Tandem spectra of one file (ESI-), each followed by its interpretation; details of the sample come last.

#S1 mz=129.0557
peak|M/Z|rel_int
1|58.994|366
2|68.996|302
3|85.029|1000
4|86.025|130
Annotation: The ion is C6H9O3-. tR 356 s. Collision energy 30.
Assigned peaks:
  85.029 C4H5O2-

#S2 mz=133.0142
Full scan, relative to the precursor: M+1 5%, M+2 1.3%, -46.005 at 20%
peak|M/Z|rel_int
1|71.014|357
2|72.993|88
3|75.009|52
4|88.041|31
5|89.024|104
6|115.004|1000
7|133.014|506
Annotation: Malic acid, C4H6O5, [M-H]-, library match (level 2). SMILES O=C(O)CC(O)C(=O)O. tR 356 s. Collision energy 30.
Assigned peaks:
  133.014 C4H5O5- (precursor)
  115.004 C4H3O4-
  89.024 C3H5O3-
  72.993 C2HO3-
  71.014 C3H3O2-

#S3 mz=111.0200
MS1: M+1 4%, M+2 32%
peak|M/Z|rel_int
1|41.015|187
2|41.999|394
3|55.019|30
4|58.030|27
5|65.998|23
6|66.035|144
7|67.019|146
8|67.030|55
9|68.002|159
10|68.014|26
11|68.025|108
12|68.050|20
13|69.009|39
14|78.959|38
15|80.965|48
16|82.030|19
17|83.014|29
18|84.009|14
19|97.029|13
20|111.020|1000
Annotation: C4H3N2O2-; most likely C4H4N2O2 as [M-H]-. No structure assigned. tR 352 s. Collision energy 30.
Assigned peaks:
  111.020 C4H3N2O2- (precursor)
  69.009 C2HN2O-
  68.014 C3H2NO-
  68.002 C2N2O-•
  67.030 C3H3N2-
  65.998 C3NO-
  55.019 C3H3O-
  41.999 CNO-
Candidates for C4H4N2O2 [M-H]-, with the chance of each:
  Uracil, O=c1cc[nH]c(=O)[nH]1, p=23%
  5-methylimidazole-2,4-dione, CC1=NC(=O)NC1=O, p=8%
  something else, p=69%

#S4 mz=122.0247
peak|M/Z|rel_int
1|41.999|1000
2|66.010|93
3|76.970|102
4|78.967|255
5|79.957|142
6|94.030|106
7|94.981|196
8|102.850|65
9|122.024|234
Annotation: C6H4NO2-; most likely C6H5NO2 as [M-H]-. No structure assigned. tR 354 s. Collision energy 30.
Assigned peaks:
  122.024 C6H4NO2- (precursor)
  94.030 C5H4NO-
  41.999 CNO-
Candidates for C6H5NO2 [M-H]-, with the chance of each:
  nicotinic acid, O=C(O)c1cccnc1, p=15%
  Isonicotinic acid, O=C(O)c1ccncc1, p=12%
  Picolinic acid, O=C(O)c1ccccn1, p=5%
  something else, p=68%

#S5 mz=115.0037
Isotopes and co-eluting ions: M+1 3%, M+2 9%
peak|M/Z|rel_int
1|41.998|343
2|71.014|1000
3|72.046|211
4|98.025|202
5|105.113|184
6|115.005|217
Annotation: The ion is C4H3O4-. tR 356 s. Collision energy 30.
Assigned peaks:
  115.005 C4H3O4- (precursor)
  71.014 C3H3O2-

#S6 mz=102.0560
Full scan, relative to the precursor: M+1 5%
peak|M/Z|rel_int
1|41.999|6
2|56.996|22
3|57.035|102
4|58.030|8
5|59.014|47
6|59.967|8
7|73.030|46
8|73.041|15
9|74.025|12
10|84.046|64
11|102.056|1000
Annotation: The ion is C4H8NO2-. tR 356 s. Collision energy 30.
Assigned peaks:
  102.056 C4H8NO2- (precursor)
  84.046 C4H6NO-
  74.025 C2H4NO2-
  73.030 C3H5O2-
  59.014 C2H3O2-
  58.030 C2H4NO-
  57.035 C3H5O-
  41.999 CNO-

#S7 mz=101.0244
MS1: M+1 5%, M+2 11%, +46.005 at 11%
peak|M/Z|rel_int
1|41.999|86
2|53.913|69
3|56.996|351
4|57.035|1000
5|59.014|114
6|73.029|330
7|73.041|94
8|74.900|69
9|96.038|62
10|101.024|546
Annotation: The ion is C4H5O3-. tR 355 s. Collision energy 30.
Assigned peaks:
  101.024 C4H5O3- (precursor)
  73.029 C3H5O2-
  59.014 C2H3O2-
  57.035 C3H5O-

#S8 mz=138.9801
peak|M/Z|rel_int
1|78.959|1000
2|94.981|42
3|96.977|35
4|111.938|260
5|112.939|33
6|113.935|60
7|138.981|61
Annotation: The ion is C2H4O5P-. tR 354 s. Collision energy 30.
Assigned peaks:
  138.981 C2H4O5P- (precursor)
  78.959 O3P-

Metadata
Instrument: Thermo Orbitrap Exploris 120
Study design: Untargeted metabolomics of wild-type and CRISPR TIGAR-knockout HT-29 Cl.16E goblet-like colon cells grown in bicarbonate-free DMEM with dialyzed serum. The design compares knockout with wild type, three biological replicates each, to see effects on the pentose phosphate pathway.
Run type: pooled QC
Sample: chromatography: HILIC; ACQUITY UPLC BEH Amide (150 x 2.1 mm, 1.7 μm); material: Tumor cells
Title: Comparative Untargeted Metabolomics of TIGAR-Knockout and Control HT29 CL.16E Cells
